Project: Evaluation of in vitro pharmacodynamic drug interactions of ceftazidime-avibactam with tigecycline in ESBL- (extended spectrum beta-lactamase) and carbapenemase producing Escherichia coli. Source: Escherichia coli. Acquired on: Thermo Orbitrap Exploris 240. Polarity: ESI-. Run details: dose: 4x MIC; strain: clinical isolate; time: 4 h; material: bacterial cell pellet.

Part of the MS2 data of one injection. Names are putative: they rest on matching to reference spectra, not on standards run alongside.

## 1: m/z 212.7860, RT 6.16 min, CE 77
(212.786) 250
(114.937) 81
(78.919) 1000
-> Unassigned.

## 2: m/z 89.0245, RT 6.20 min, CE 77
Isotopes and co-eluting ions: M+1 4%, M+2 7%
(89.025) 1000 (C3H5O3- precursor)
(49.896) 89
(43.019) 401 (C2H3O- (CH2O2 lost))
(41.004) 77 (C2HO- (CH4O2 lost))
-> Ion formula C3H5O3-; adduct and structure open.

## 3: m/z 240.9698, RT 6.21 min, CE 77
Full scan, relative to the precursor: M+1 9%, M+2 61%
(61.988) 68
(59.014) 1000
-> Not annotated.

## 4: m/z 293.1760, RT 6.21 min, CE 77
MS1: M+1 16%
(236.106) 591 (C13H16O4-•)
(221.155) 1000 (C14H21O2- (C3H4O2 lost))
(220.147) 629 (C14H20O2-•)
(206.777) 79
(193.160) 69 (C13H21O-)
(71.014) 78 (C3H3O2-)
-> Level 4: C17H25O4-.

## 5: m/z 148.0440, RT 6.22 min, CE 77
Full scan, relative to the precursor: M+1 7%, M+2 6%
(103.957) 74
(46.996) 1000 (CH3S-)
-> [M-H]- of C5H11NO2S: Methionine, CSCCC(N)C(=O)O. Likely class: Carboxylic acids and derivatives.
Chance of each structure for C5H11NO2S [M-H]-: Methionine, CSCCC(N)C(=O)O (90%); none of these (10%)

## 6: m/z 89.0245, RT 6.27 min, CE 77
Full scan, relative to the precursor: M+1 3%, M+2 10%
(89.025) 1000 (C3H5O3- precursor)
(48.935) 63
(48.006) 70
(43.019) 370 (C2H3O- (CH2O2 lost))
(41.003) 57 (C2HO- (CH4O2 lost))
-> Ion formula C3H5O3-; adduct and structure open.

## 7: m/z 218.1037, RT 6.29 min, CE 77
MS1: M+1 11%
(218.104) 175 (C9H16NO5- precursor)
(183.070) 76
(148.133) 58
(146.082) 765 (C6H12NO3- (*NC(=O)C(O)C(C)(C)CO))
(88.041) 1000 (C3H6NO2-)
(87.118) 72
(80.917) 200
(78.919) 88
(74.886) 65
(71.050) 224 (C4H7O- (*C(C)(C)CO))
(71.014) 122 (C3H3O2-)
(59.014) 148 (C2H3O2- acetate or sugar cross-ring ion)
-> Neutral formula C9H17NO5 ([M-H]-); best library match pantothenic acid, SMILES CC(C)(CO)C(O)C(=O)NCCC(=O)O. Compound class: Organic oxygen compounds / Organooxygen compounds.

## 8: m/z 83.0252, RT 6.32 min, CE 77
(83.025) 1000 (C3H3N2O- precursor)
(68.002) 97 (C2N2O-•)
(54.907) 66
(41.015) 504
-> Likely formula C3H4N2O ([M-H]-, ion C3H3N2O-).
Chance of each structure for C3H4N2O [M-H]-: N-cyanoacetamide, CC(=O)NC#N (29%); none of these (71%)

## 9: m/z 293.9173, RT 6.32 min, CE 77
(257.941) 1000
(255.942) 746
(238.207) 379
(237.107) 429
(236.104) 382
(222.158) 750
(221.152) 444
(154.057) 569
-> No confident match or formula.

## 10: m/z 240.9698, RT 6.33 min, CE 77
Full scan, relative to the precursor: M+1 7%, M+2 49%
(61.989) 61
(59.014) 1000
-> Not annotated.

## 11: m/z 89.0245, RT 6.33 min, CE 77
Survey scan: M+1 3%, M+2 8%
(89.025) 1000 (C3H5O3- precursor)
(64.050) 70
(43.019) 382 (C2H3O- (CH2O2 lost))
(43.017) 83
(41.003) 113 (C2HO- (CH4O2 lost))
-> Ion formula C3H5O3-; adduct and structure open. Likely class: Hydroxy acids and derivatives.

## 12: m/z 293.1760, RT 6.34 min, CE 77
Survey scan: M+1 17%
(236.106) 585 (C13H16O4-•)
(221.155) 1000 (C14H21O2- (C3H4O2 lost))
(220.147) 542 (C14H20O2-•)
(190.003) 60
(71.014) 131 (C3H3O2-)
(59.983) 56
-> The ion is best explained as C17H25O4-.

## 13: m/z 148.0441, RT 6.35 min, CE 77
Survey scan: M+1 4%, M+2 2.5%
(103.957) 52
(46.996) 1000 (CH3S-)
-> [M-H]- of C5H11NO2S: Methionine, CSCCC(N)C(=O)O.
Chance of each structure for C5H11NO2S [M-H]-: Methionine, CSCCC(N)C(=O)O (90%); none of these (10%)

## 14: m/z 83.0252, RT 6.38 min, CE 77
(83.025) 1000 (C3H3N2O- precursor)
(68.002) 73 (C2N2O-•)
(41.015) 450
(40.007) 80
-> Likely formula C3H4N2O ([M-H]-, ion C3H3N2O-).
Chance of each structure for C3H4N2O [M-H]-: N-cyanoacetamide, CC(=O)NC#N (43%); none of these (57%)

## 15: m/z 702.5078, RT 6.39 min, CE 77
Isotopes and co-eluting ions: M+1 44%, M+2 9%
(267.233) 1000 (C17H31O2-)
(255.233) 392 (C16H31O2-)
(140.012) 55 (C2H7NO4P-)
(78.959) 184 (O3P-)
-> [M-H]- of PE 16:0_17:1, C38H74NO8P (rule-based lipid annotation).

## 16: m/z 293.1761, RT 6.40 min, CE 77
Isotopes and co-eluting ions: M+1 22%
(245.077) 73
(236.106) 654 (C13H16O4-•)
(221.155) 1000 (C14H21O2- (C3H4O2 lost))
(220.147) 529 (C14H20O2-•)
-> Likely formula C17H26O4 ([M-H]-, ion C17H25O4-).
Chance of each structure for C17H26O4 [M-H]-: CC(C)(C)C1=CC(O)(CCC(=O)O)C=C(C(C)(C)C)C1=O (36%); CCOC(=O)C1=CC(O)(C(C)(C)C)C(=O)C(C(C)(C)C)=C1 (4%); (3,5-ditert-butyl-4-hydroxyphenyl) 3-hydroxypropanoate, CC(C)(C)c1cc(OC(=O)CCO)cc(C(C)(C)C)c1O (4%); none of these (56%)

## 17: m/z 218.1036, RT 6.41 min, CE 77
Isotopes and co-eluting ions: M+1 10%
(218.104) 188 (C9H16NO5- precursor)
(146.083) 759 (C6H12NO3- (*NC(=O)C(O)C(C)(C)CO))
(88.041) 1000 (C3H6NO2-)
(71.050) 243 (C4H7O- (*C(C)(C)CO))
(71.014) 160 (C3H3O2-)
(59.014) 104 (C2H3O2- acetate or sugar cross-ring ion)
-> C9H17NO5, seen as [M-H]-. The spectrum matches pantothenic acid, CC(C)(CO)C(O)C(=O)NCCC(=O)O (MSI level 2).

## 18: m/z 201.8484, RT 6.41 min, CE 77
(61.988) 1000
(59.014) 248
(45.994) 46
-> Not annotated.

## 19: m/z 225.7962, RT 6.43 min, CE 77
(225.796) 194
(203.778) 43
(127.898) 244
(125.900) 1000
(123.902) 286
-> No annotation.

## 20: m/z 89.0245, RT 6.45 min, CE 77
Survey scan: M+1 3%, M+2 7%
(89.025) 1000 (C3H5O3- precursor)
(50.978) 53
(43.019) 400 (C2H3O- (CH2O2 lost))
(41.003) 80 (C2HO- (CH4O2 lost))
-> Ion formula C3H5O3-; adduct and structure open.

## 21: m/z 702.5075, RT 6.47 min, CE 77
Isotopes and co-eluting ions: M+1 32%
(267.233) 1000 (C17H31O2-)
(255.233) 419 (C16H31O2-)
(140.013) 48 (C2H7NO4P-)
(78.959) 151 (O3P-)
-> phosphatidylethanolamine; PE 16:0_17:1; C38H74NO8P; [M-H]-. Chain lengths come from the fragments; sn-positions and double-bond positions are open.

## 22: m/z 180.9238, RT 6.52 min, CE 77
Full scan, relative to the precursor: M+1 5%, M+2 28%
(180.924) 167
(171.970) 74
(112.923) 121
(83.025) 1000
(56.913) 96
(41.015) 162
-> No annotation.

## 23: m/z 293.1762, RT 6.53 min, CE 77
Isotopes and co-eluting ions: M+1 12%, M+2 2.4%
(236.105) 695 (C13H16O4-•)
(221.155) 1000 (C14H21O2- (C3H4O2 lost))
(220.147) 627 (C14H20O2-•)
(192.116) 129 (C12H16O2-•)
(127.889) 86
-> The ion is best explained as C17H25O4-.

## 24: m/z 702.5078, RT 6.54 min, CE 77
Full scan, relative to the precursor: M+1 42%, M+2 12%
(267.233) 1000 (C17H31O2-)
(255.233) 391 (C16H31O2-)
(140.013) 71 (C2H7NO4P-)
(78.959) 206 (O3P-)
-> [M-H]- of PE 16:0_17:1, C38H74NO8P (rule-based lipid annotation).

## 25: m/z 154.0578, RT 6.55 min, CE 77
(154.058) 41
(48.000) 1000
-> Unassigned.

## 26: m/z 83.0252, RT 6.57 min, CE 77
(83.025) 1000 (C3H3N2O- precursor)
(68.002) 70 (C2N2O-•)
(41.015) 331
(40.007) 69
-> Likely formula C3H4N2O ([M-H]-, ion C3H3N2O-).
Chance of each structure for C3H4N2O [M-H]-: N-cyanoacetamide, CC(=O)NC#N (43%); none of these (57%)

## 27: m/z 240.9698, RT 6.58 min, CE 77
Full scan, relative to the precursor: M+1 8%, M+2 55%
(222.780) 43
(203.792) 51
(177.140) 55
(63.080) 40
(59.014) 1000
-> No confident match or formula.

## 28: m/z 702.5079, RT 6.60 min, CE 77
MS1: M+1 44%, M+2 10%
(267.233) 1000 (C17H31O2-)
(255.233) 350 (C16H31O2-)
(140.012) 57 (C2H7NO4P-)
(78.959) 144 (O3P-)
-> Fragments are those of a phosphatidylethanolamine. Mass fits PE 16:0_17:1, C38H74NO8P, as [M-H]-.

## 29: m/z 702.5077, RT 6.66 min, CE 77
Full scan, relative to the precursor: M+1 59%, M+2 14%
(267.233) 1000 (C17H31O2-)
(255.233) 317 (C16H31O2-)
(78.959) 154 (O3P-)
-> phosphatidylethanolamine; PE 16:0_17:1; C38H74NO8P; [M-H]-.
